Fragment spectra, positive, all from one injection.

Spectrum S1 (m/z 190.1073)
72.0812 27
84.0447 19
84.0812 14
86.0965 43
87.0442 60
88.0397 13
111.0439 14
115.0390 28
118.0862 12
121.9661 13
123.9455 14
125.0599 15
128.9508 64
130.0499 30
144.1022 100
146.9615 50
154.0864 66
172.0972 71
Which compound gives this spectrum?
The ion is C8H16NO4+. Observed at 0.4 min.
Annotated peaks: 72.0812 C4H10N+; 84.0447 C4H6NO+; 84.0812 C5H10N+; 86.0965 C5H12N+; 87.0442 C4H7O2+; 88.0397 C3H6NO2+; 111.0439 C6H7O2+ (loss of C2H9NO2); 115.0390 C5H7O3+ (loss of C3H9NO); 118.0862 C5H12NO2+ (loss of C3H4O2); 125.0599 C7H9O2+ (loss of CH7NO2); 130.0499 C5H8NO3+ (loss of C3H8O); 144.1022 C7H14NO2+ (loss of CH2O2); 154.0864 C8H12NO2+ (loss of 2 H2O); 172.0972 C8H14NO3+ (loss of H2O)

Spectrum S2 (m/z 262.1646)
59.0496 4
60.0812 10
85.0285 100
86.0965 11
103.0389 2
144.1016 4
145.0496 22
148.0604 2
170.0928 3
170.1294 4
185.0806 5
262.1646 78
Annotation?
CAR 5:0;O, C12H23NO5, [M+H]+; acylcarnitine by its class-specific fragments. Observed at 0.4 min.
Annotated peaks: 60.0812 C3H10N+; 85.0285 C4H5O2+; 86.0965 C5H12N+; 145.0496 C6H9O4+; 185.0806 C9H13O4+ (loss of C3H11NO); 262.1646 precursor

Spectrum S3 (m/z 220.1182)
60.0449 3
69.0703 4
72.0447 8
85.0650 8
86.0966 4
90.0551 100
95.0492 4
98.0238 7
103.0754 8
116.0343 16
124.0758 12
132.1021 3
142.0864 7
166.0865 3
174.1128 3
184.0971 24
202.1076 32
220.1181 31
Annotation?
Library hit: pantothenic acid; C9H17NO5; [M+H]+; CC(C)(CO)C(O)C(=O)NCCC(=O)O. Class: Organic oxygen compounds > Organooxygen compounds. Observed at 0.5 min.
Annotated peaks: 69.0703 C5H9+; 72.0447 C3H6NO+; 85.0650 C5H9O+; 86.0966 C5H12N+; 90.0551 C3H8NO2+; 95.0492 C6H7O+; 98.0238 C4H4NO2+; 103.0754 C5H11O2+; 116.0343 C4H6NO3+; 124.0758 C7H10NO+ (loss of C2H8O4); 142.0864 C7H12NO2+ (loss of C2H6O3); 166.0865 C9H12NO2+ (loss of 3 H2O); 174.1128 C8H16NO3+ (loss of CH2O2); 184.0971 C9H14NO3+ (loss of 2 H2O); 202.1076 C9H16NO4+ (loss of H2O); 220.1181 precursor

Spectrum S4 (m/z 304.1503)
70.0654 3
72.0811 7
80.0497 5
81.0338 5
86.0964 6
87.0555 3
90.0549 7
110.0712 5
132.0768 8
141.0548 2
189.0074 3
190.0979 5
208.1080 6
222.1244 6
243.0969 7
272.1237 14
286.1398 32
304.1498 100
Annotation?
Best ion formula, uncertain: C12H22N3O6+. Observed at 0.4 min.
Annotated peaks: 70.0654 C4H8N+; 72.0811 C4H10N+; 80.0497 C5H6N+; 81.0338 C5H5O+; 86.0964 C5H12N+; 87.0555 C3H7N2O+; 90.0549 C3H8NO2+; 110.0712 C5H8N3+; 132.0768 C4H10N3O2+; 141.0548 C7H9O3+; 190.0979 C10H12N3O+; 208.1080 C10H14N3O2+ (loss of C2H8O4); 222.1244 C11H16N3O2+ (loss of CH6O4); 243.0969 C10H15N2O5+ (loss of C2H7NO); 272.1237 C11H18N3O5+ (loss of CH4O); 286.1398 C12H20N3O5+ (loss of H2O); 304.1498 precursor
Structure candidates for C12H21N3O6 [M+H]+, most likely first: 0.32 1,3,5-tris(2-hydroxypropyl)-1,3,5-triazinane-2,4,6-trione, CC(O)Cn1c(=O)n(CC(C)O)c(=O)n(CC(C)O)c1=O; 0.68 other

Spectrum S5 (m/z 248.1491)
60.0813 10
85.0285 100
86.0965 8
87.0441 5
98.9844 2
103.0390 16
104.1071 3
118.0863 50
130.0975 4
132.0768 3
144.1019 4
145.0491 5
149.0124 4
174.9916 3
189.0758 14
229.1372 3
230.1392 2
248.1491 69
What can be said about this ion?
Fragments are those of a acylcarnitine. Mass fits CAR 4:0;O, C11H21NO5, as [M+H]+. Observed at 0.3 min.
Annotated peaks: 60.0813 C3H10N+; 85.0285 C4H5O2+; 86.0965 C5H12N+; 87.0441 C4H7O2+; 103.0390 C4H7O3+; 118.0863 C5H12NO2+; 144.1019 C7H14NO2+; 145.0491 C6H9O4+; 189.0758 C8H13O5+ (loss of C3H9N); 248.1491 precursor

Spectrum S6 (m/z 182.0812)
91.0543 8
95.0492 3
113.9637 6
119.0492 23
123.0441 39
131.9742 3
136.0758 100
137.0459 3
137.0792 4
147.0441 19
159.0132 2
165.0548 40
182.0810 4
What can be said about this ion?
Putatively Tyrosine (C9H11NO3, [M+H]+): NC(Cc1ccc(O)cc1)C(=O)O. Compound class: Carboxylic acids and derivatives. Observed at 0.3 min.
Annotated peaks: 91.0543 C7H7+ (loss of C2H5NO3); 95.0492 C6H7O+ (loss of C3H5NO2); 119.0492 C8H7O+ (loss of CH5NO2); 123.0441 C7H7O2+ (loss of C2H5NO); 136.0758 C8H10NO+ (loss of CH2O2); 147.0441 C9H7O2+ (loss of H2O + NH3); 165.0548 C9H9O3+ (loss of NH3); 182.0810 precursor

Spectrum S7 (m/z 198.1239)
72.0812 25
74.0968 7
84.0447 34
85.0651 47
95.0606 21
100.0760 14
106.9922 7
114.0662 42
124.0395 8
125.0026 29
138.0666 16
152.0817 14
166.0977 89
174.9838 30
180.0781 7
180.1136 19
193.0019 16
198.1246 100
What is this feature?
Ion C9H16N3O2+, likely [M+H]+ of C9H15N3O2; structure open. Observed at 0.5 min.
Annotated peaks: 72.0812 C4H10N+; 74.0968 C4H12N+; 84.0447 C4H6NO+; 85.0651 C5H9O+; 95.0606 C5H7N2+; 100.0760 C5H10NO+ (loss of C4H6N2O); 114.0662 C4H8N3O+ (loss of C5H8O); 124.0395 C6H6NO2+ (loss of C3H10N2); 138.0666 C6H8N3O+ (loss of C3H8O); 152.0817 C7H10N3O+ (loss of C2H6O); 166.0977 C8H12N3O+ (loss of CH4O); 180.1136 C9H14N3O+ (loss of H2O); 198.1246 precursor

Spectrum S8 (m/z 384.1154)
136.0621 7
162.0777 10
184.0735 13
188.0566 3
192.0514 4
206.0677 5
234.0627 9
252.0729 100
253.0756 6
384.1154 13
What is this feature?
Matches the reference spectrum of S-N6-succinyladenosine. Formula C14H17N5O8, ion [M+H]+, structure c1nc2c(NC(CC(=O)O)C(=O)O)ncnc2n1C1OC(CO)C(O)C1O. Observed at 0.5 min.
Annotated peaks: 136.0621 C5H6N5+ protonated adenine; 162.0777 C7H8N5+; 188.0566 C8H6N5O+; 206.0677 C8H8N5O2+; 234.0627 C9H8N5O3+; 252.0729 C9H10N5O4+; 384.1154 precursor

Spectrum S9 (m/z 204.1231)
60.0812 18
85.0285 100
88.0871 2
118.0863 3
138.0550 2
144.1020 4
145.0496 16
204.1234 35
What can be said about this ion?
The ion is C9H18NO4+. Class: Carboxylic acids and derivatives. Observed at 0.3 min.
Annotated peaks: 60.0812 C3H10N+; 85.0285 C4H5O2+; 145.0496 C6H9O4+ (loss of C3H9N); 204.1234 precursor

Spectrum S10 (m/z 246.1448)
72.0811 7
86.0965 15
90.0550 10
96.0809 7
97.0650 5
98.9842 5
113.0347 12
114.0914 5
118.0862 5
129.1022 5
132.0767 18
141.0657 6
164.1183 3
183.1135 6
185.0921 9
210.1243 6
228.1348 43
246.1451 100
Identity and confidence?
Ion C10H20N3O4+, likely [M+H]+ of C10H19N3O4; structure open. Observed at 0.4 min.
Annotated peaks: 72.0811 C4H10N+; 86.0965 C5H12N+; 90.0550 C3H8NO2+; 96.0809 C6H10N+; 97.0650 C6H9O+; 113.0347 C4H5N2O2+; 114.0914 C6H12NO+; 118.0862 C5H12NO2+; 129.1022 C6H13N2O+; 132.0767 C4H10N3O2+; 141.0657 C6H9N2O2+; 164.1183 C9H14N3+ (loss of CH6O4); 183.1135 C9H15N2O2+ (loss of CH5NO2); 185.0921 C8H13N2O3+ (loss of C2H7NO); 210.1243 C10H16N3O2+ (loss of 2 H2O); 228.1348 C10H18N3O3+ (loss of H2O); 246.1451 precursor

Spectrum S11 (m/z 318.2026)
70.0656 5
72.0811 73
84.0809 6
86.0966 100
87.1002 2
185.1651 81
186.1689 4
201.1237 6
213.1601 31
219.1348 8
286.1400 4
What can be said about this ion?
Ion C14H28N3O5+, likely [M+H]+ of C14H27N3O5; structure open. Class: Polypeptides. Observed at 0.5 min.
Annotated peaks: 70.0656 C4H8N+; 72.0811 C4H10N+; 84.0809 C5H10N+; 86.0966 C5H12N+; 185.1651 C10H21N2O+; 201.1237 C9H17N2O3+; 213.1601 C11H21N2O2+; 219.1348 C9H19N2O4+ (loss of C5H9NO)
Structure candidates for C14H27N3O5 [M+H]+, most likely first: 0.13 Val-Ile-Ser, CCC(C)C(NC(=O)C(N)C(C)C)C(=O)NC(CO)C(=O)O; 0.06 Val-Leu-Ser, CC(C)CC(NC(=O)C(N)C(C)C)C(=O)NC(CO)C(=O)O; 0.06 Ile-Val-Ser, CCC(C)C(N)C(=O)NC(C(=O)NC(CO)C(=O)O)C(C)C; 0.03 Leu-Val-Ser, CC(C)CC(N)C(=O)NC(C(=O)NC(CO)C(=O)O)C(C)C; 0.72 other

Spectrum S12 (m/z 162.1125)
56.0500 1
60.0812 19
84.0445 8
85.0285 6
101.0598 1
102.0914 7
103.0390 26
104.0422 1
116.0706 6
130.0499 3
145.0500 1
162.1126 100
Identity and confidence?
The ion is C7H16NO3+. Class: Organonitrogen compounds. Observed at 0.3 min.
Annotated peaks: 60.0812 C3H10N+; 84.0445 C4H6NO+ (loss of C3H10O2); 85.0285 C4H5O2+ (loss of C3H11NO); 102.0914 C5H12NO+ (loss of C2H4O2); 103.0390 C4H7O3+ (loss of C3H9N); 116.0706 C5H10NO2+ (loss of C2H6O); 162.1126 precursor
